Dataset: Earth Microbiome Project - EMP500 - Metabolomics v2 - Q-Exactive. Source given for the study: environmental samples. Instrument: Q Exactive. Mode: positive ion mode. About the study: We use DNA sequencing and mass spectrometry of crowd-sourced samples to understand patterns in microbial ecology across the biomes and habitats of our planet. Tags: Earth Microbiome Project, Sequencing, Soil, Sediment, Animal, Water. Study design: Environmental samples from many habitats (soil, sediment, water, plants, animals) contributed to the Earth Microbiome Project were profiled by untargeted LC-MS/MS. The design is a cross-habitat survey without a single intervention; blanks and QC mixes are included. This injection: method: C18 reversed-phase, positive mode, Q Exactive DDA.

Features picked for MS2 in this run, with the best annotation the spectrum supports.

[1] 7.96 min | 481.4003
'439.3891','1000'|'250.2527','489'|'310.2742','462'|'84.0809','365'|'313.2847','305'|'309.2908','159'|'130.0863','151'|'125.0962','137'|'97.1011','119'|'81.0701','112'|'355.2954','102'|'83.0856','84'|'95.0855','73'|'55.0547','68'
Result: Composition C28H53N2O4+; not identified further.
Peaks: 439.3891 C26H51N2O3+ (C2H2O lost); 355.2954 C20H39N2O3+; 313.2847 C18H37N2O2+; 310.2742 C19H36NO2+; 309.2908 C19H37N2O+; 250.2527 C17H32N+; 130.0863 C6H12NO2+; 125.0962 C8H13O+; 97.1011 C7H13+; 95.0855 C7H11+; 84.0809 C5H10N+; 83.0856 C6H11+; 81.0701 C6H9+; 55.0547 C4H7+

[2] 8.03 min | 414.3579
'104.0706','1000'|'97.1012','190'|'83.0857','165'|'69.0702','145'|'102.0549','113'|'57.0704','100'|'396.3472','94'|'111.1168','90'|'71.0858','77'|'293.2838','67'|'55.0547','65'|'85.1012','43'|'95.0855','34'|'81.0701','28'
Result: Composition C24H48NO4+; not identified further. Likely class: Carboxylic acids and derivatives.
Peaks: 396.3472 C24H46NO3+ (H2O lost); 293.2838 C20H37O+; 111.1168 C8H15+; 104.0706 C4H10NO2+; 102.0549 C4H8NO2+; 97.1012 C7H13+; 85.1012 C6H13+; 83.0857 C6H11+; 71.0858 C5H11+; 69.0702 C5H9+; 57.0704 C4H9+; 55.0547 C4H7+

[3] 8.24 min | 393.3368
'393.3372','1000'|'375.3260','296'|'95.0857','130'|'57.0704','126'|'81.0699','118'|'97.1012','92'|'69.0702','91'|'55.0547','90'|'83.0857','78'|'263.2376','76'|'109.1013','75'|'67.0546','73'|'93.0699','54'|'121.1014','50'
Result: Best ion formula, uncertain: C25H45O3+.
Peaks: 393.3372 C25H45O3+ precursor; 375.3260 C25H43O2+ (H2O lost); 263.2376 C18H31O+; 109.1013 C8H13+; 97.1012 C7H13+; 95.0857 C7H11+; 93.0699 C7H9+; 83.0857 C6H11+; 81.0699 C6H9+; 69.0702 C5H9+; 67.0546 C5H7+; 57.0704 C4H9+; 55.0547 C4H7+

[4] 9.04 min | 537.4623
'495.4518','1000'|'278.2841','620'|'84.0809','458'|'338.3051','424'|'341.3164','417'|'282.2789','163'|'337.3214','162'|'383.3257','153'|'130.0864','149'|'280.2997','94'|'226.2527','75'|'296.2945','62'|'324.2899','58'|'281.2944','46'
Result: Level 4: C32H60N2O4 | [M+H]+.
Peaks: 495.4518 C30H59N2O3+ (C2H2O lost); 383.3257 C22H43N2O3+; 341.3164 C20H41N2O2+; 338.3051 C21H40NO2+; 337.3214 C21H41N2O+; 324.2899 C20H38NO2+; 296.2945 C19H38NO+; 282.2789 C18H36NO+; 281.2944 C18H37N2+; 280.2997 C19H38N+; 278.2841 C19H36N+; 226.2527 C15H32N+; 130.0864 C6H12NO2+; 84.0809 C5H10N+

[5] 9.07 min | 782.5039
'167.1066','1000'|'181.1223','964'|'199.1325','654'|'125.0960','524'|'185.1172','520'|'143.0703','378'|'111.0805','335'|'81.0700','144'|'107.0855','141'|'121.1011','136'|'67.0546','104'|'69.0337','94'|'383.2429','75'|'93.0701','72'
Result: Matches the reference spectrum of Dinactin. Formula C42H68O12, ion [M+NH4]+, structure CCC1CC2CCC(O2)C(C)C(=O)OC(C)CC2CCC(O2)C(C)C(=O)OC(CC)CC2CCC(O2)C(C)C(=O)OC(C)CC2CCC(O2)C(C)C(=O)O1. Compound class: Macrolides and analogues.
Peaks: 383.2429 C21H35O6+; 199.1325 C11H19O3+; 185.1172 C10H17O3+; 181.1223 C11H17O2+; 167.1066 C10H15O2+; 143.0703 C7H11O3+; 125.0960 C8H13O+; 111.0805 C7H11O+; 107.0855 C8H11+; 93.0701 C7H9+; 81.0700 C6H9+; 69.0337 C4H5O+; 67.0546 C5H7+

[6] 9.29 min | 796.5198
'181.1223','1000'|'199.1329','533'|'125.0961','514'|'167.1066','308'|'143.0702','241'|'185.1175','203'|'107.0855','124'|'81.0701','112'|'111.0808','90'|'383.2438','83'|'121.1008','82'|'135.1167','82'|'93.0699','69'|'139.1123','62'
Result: Trinactin, C43H70O12, [M+NH4]+, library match (level 2). SMILES CCC1CC2CCC(O2)C(C)C(=O)OC(CC)CC2CCC(O2)C(C)C(=O)OC(CC)CC2CCC(O2)C(C)C(=O)OC(C)CC2CCC(O2)C(C)C(=O)O1. Class: Phenylpropanoids and polyketides > Macrolides and analogues.
Peaks: 383.2438 C21H35O6+; 199.1329 C11H19O3+; 185.1175 C10H17O3+; 181.1223 C11H17O2+; 167.1066 C10H15O2+; 143.0702 C7H11O3+; 125.0961 C8H13O+; 111.0808 C7H11O+; 107.0855 C8H11+; 93.0699 C7H9+; 81.0701 C6H9+
